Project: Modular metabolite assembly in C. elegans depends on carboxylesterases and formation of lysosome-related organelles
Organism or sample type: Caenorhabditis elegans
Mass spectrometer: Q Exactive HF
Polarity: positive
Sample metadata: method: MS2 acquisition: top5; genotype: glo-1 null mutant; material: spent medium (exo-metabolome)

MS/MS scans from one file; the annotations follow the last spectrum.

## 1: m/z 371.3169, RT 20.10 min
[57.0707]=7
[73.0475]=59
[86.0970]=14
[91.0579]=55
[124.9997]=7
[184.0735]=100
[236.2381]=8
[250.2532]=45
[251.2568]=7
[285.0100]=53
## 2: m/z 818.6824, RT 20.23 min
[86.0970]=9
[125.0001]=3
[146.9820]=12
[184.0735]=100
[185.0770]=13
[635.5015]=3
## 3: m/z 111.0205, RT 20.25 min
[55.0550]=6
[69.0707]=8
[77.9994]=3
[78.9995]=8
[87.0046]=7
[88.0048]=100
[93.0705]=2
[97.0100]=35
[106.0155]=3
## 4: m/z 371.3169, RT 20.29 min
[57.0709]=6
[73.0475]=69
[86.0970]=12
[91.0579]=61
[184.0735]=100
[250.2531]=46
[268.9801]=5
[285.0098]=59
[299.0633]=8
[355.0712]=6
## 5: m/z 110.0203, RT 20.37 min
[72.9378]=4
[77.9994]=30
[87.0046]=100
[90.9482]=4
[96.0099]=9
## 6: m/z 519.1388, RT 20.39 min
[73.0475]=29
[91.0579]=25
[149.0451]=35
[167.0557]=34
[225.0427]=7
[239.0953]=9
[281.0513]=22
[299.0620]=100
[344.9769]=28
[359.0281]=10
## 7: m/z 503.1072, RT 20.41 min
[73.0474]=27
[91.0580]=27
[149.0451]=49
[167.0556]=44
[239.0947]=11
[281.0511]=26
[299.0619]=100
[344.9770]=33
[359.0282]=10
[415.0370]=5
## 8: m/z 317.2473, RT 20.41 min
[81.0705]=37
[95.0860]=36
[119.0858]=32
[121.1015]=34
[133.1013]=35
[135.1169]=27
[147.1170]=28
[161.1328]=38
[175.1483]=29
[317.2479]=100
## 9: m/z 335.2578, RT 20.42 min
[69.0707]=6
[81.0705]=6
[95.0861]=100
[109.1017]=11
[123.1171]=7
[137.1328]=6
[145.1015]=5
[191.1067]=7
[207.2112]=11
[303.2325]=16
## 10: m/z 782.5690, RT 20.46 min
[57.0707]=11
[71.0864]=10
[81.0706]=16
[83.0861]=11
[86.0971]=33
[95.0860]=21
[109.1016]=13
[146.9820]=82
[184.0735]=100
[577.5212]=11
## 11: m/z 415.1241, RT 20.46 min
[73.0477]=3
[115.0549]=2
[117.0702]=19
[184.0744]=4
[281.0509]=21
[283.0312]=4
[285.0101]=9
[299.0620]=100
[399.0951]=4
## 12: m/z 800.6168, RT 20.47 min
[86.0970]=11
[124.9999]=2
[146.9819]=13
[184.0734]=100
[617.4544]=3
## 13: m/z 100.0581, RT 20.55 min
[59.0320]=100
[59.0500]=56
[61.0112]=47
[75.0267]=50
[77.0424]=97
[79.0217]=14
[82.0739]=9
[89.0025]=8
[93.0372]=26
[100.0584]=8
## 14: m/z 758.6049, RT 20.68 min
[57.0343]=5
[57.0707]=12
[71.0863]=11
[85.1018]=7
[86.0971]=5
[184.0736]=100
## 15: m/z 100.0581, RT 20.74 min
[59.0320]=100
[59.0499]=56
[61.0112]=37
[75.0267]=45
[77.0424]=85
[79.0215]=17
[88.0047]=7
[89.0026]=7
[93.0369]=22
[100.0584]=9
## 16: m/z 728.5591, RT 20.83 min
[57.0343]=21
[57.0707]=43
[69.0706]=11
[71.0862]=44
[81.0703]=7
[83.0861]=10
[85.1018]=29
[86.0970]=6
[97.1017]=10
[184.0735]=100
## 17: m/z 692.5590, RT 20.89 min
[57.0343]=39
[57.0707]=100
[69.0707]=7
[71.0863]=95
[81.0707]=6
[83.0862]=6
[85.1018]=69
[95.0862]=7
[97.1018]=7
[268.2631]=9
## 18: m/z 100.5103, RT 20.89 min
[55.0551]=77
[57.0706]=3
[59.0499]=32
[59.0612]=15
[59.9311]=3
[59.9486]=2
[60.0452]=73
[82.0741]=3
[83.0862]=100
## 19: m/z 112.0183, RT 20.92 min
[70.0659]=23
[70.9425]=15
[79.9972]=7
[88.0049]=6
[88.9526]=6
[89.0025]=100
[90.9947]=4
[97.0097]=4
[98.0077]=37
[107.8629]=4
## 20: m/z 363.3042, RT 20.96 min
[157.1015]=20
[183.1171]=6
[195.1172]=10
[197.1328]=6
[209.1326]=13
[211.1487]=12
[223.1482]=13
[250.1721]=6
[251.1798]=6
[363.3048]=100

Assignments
1 (371.3169): No annotation.
2 (818.6824): Unknown.
3 (111.0205): No annotation.
4 (371.3169): No confident match or formula.
5 (110.0203): Not annotated.
6 (519.1388): Unassigned.
7 (503.1072): Unknown.
8 (317.2473): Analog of FA 20:5 ethyl ester; mass difference -14.0157, -CH2. Formula C21H32O2, [M+H]+. Likely change: one CH2 fewer (demethylated form or lower homolog).
9 (335.2578): Ion C21H35O3+, likely [M+H]+ of C21H34O3; structure open.
Structure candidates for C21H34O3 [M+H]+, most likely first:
COC12CCC3(C)C(CCC3C(C)CCCC(C)C)C1=CC(=O)O2 (in silico), p=0.12
other, p=0.88
10 (782.5690): Composition C42H82NNaO8P+; not identified further. Likely class: Glycerophospholipids.
11 (415.1241): No annotation.
12 (800.6168): Ion C45H87NO8P+, likely [M+H]+ of C45H86NO8P; structure open. Likely class: Glycerophospholipids. Estimated probability 0.97.
13 (100.0581): Unassigned.
14 (758.6049): Composition C43H85NO7P+; not identified further. Likely class: Glycerophospholipids.
15 (100.0581): Not annotated.
16 (728.5591): Best ion formula, uncertain: C41H79NO7P+. Estimated probability 0.74.
17 (692.5590): Composition C38H79NO7P+; not identified further. Likely class: Glycerophospholipids. Estimated probability 0.99.
18 (100.5103): No annotation.
19 (112.0183): No confident match or formula.
20 (363.3042): Composition C27H39+; not identified further. Estimated probability 0.91.
